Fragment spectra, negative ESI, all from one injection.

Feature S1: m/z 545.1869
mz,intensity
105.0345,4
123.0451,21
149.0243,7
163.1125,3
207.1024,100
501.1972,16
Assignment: Fragments: 501.1972 C23H33O12-, 207.1024 C12H15O3-, 149.0243 C8H5O3-, 123.0451 C7H7O2-, 105.0345 C7H5O-. Best ion formula, uncertain: C24H33O14-.

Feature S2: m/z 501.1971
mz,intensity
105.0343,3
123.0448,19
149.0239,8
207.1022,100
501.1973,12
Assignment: Fragments: 207.1022 C12H15O3-, 149.0239 C8H5O3-, 123.0448 C7H7O2-. Best ion formula, uncertain: C23H33O12-. Co-elutes with S1, which gives this ion as a fragment: possibly formed in the source.

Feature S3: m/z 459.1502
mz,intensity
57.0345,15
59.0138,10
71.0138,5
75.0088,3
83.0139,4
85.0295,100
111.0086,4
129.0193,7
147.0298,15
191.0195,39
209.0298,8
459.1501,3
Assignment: Main product ions: 209.0298 C6H9O8-, 191.0195 C6H7O7-, 147.0298 C5H7O5-, 85.0295 C4H5O2-, 59.0138 C2H3O2-, 57.0345 C3H5O-. Likely formula C20H28O12 ([M-H]-, ion C20H27O12-).

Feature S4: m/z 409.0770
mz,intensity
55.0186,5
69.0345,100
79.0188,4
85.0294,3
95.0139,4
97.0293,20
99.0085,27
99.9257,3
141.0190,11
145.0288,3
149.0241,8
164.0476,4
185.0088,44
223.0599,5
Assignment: Fragment formulas: 185.0088 C7H5O6-, 69.0345 C4H5O-. Likely formula C18H18O11 ([M-H]-, ion C18H17O11-).

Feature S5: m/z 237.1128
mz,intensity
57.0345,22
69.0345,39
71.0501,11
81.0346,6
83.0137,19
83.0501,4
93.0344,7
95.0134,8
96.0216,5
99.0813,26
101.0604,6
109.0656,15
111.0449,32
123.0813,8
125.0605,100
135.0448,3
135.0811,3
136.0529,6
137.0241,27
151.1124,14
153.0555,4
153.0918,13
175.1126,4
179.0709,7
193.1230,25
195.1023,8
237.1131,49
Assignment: Fragment formulas: 125.0605 C7H9O2-, 111.0449 C6H7O2-, 69.0345 C4H5O-. Composition C13H17O4-; not identified further.

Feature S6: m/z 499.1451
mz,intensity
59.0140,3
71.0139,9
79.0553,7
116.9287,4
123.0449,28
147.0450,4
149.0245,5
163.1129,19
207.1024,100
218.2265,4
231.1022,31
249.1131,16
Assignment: Precursor ion composition C22H27O13-; no structure assigned.

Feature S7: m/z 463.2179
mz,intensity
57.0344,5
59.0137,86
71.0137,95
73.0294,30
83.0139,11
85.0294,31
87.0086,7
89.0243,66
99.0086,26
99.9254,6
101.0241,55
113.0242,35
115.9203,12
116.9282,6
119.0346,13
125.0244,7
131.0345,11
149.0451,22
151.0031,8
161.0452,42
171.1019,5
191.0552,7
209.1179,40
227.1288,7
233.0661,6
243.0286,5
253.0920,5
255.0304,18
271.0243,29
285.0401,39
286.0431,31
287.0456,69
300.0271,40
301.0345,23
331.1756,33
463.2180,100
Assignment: Likely formula C21H36O11 ([M-H]-, ion C21H35O11-). Likely class: Prenol lipids.

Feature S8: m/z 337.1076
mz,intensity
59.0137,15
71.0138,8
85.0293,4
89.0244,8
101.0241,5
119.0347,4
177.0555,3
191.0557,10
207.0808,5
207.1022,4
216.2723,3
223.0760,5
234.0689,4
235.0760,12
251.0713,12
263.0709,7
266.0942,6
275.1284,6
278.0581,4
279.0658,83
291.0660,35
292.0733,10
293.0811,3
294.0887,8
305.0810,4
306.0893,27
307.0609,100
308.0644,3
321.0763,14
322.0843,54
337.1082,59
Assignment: Fragment formulas: 307.0609 C18H11O5-, 291.0660 C18H11O4-, 279.0658 C17H11O4-, 59.0137 C2H3O2-. Likely formula C20H18O5 ([M-H]-, ion C20H17O5-).
